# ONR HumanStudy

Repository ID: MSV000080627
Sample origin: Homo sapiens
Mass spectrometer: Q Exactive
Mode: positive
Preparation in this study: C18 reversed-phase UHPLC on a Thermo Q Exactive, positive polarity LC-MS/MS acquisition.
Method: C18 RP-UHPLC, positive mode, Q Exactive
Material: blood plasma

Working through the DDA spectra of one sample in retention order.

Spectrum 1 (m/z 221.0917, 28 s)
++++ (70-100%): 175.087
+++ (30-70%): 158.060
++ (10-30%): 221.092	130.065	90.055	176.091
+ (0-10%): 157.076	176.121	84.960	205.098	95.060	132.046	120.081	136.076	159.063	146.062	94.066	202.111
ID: C11H13N2O3+; most likely C11H12N2O3 as [M+H]+. No structure assigned. Confidence 0.95.
Candidates for C11H12N2O3 [M+H]+, with the chance of each: Oxindolylalanine, NC(CC1C(=O)Nc2ccccc21)C(=O)O 52%; 2-(3-amino-2-oxo-3,4-dihydro-1H-quinolin-4-yl)acetic acid, NC1C(=O)Nc2ccccc2C1CC(=O)O 4%; something else 44%

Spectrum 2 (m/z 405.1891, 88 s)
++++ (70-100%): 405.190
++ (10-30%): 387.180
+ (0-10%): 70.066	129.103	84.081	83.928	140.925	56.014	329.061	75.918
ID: Level 4: C21H23F3N4O | [M+H]+.

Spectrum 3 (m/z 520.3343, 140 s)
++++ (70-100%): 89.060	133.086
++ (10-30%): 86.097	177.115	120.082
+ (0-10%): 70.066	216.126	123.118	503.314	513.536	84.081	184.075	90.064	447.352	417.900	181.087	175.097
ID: Peaks explained: 184.075 C12H10NO+, 133.086 C6H13O3+, 123.118 C9H15+, 89.060 C4H9O2+. The ion is C22H50NO12+. Likely class: Organooxygen compounds. Confidence 0.96.

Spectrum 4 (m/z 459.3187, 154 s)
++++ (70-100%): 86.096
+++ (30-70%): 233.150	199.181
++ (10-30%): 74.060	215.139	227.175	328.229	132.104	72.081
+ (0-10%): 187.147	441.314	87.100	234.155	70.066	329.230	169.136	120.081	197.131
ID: C22H43N4O6+; most likely C22H42N4O6 as [M+H]+. No structure assigned. Likely class: Polypeptides. Confidence 0.99.

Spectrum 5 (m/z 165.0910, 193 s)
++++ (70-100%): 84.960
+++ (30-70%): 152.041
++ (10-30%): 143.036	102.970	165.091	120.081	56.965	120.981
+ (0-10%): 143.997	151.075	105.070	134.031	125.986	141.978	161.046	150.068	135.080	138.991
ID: Unassigned.

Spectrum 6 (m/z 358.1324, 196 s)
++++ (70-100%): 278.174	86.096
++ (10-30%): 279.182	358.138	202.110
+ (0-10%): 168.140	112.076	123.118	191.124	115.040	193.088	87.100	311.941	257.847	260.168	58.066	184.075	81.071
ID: Peaks explained: 278.174 C16H24NO3+, 86.096 C5H12N+. C16H24NO6S+; most likely C16H23NO6S as [M+H]+. No structure assigned. Confidence 0.96.
Candidates for C16H23NO6S [M+H]+, with the chance of each: Desmethyltetrahydropiperine sulfate, O=C(CCCCc1ccc(O)c(OS(=O)(=O)O)c1)N1CCCCC1 50%; O=C(CCCCc1ccc(OS(=O)(=O)O)c(O)c1)N1CCCCC1 (in silico) 3%; something else 47%

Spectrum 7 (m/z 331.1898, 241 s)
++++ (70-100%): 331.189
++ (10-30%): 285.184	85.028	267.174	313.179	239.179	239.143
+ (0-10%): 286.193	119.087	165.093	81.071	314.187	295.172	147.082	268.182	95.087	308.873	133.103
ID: Tentative composition C20H27O4+. Confidence 0.69.

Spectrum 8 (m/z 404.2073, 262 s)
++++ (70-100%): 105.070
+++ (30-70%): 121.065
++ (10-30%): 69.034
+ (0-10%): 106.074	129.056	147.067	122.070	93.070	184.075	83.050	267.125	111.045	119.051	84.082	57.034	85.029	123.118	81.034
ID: Peaks explained: 121.065 C8H9O+, 105.070 C8H9+. C22H30NO6+; most likely C22H26O6 as [M+NH4]+. No structure assigned. Confidence 0.97.
Candidates for C22H26O6 [M+NH4]+, with the chance of each: Cc1ccc(C2OC3COC(c4ccc(C)cc4)OC3C(C(O)CO)O2)cc1 47%; Cc1ccc(C2OCC(C(O)C(O)C3COC(c4ccc(C)cc4)O3)O2)cc1 9%; Cc1ccccc1C1OC2COC(c3ccccc3C)OC2C(C(O)CO)O1 4%; Cc1ccc(C2OCC(C3OC(c4ccc(C)cc4)OC3C(O)CO)O2)cc1 3%; something else 37%

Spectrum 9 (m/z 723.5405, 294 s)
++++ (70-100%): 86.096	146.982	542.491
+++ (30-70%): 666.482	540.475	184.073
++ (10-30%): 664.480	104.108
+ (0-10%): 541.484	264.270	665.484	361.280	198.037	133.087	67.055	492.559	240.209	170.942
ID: C39H77N2NaO6P+; most likely C39H77N2O6P as [M+Na]+. No structure assigned. Likely class: Sphingolipids. Confidence 0.92.

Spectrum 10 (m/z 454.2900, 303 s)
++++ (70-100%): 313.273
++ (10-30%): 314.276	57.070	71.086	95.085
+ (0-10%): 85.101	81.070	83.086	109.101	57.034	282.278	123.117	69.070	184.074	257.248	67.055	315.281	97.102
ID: C21H44NO7P, seen as [M+H]+: LPE 16:0. Compound class: lysophosphatidylethanolamine.

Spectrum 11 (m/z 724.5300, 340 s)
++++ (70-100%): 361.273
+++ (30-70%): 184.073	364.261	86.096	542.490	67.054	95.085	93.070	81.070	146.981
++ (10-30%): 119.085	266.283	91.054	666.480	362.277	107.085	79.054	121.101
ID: Main product ions: 364.261 C18H39NO4P+, 361.273 C23H37O3+, 184.073 C5H15NO4P+, 95.085 C7H11+, 86.096 C5H12N+, 67.054 C5H7+. The ion is C41H75NO7P+. Likely class: Glycerophospholipids. Confidence 0.94.

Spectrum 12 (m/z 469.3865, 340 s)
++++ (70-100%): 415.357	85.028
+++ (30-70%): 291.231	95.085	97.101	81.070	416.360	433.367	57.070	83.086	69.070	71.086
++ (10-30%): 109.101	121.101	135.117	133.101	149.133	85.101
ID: Fragments: 97.101 C7H13+, 95.085 C7H11+, 85.028 C4H5O2+, 83.086 C6H11+, 81.070 C6H9+, 57.070 C4H9+. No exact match. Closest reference: MG 24:1 ([M+H]+ 441.3938), shifted by +27.9949 (+CO). Ion C28H53O5+, neutral C28H52O5. The scaffold is a hypothesis.

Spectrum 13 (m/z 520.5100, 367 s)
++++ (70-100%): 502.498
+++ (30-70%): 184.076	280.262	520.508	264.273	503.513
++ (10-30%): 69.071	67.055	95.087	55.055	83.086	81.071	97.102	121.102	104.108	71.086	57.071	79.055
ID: Level 4: C34H66NO2+.

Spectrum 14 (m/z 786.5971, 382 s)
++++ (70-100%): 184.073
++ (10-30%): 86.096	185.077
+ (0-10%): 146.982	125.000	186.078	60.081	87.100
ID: The ion is C44H85NO8P+. Likely class: Glycerophospholipids. Confidence 1.00.
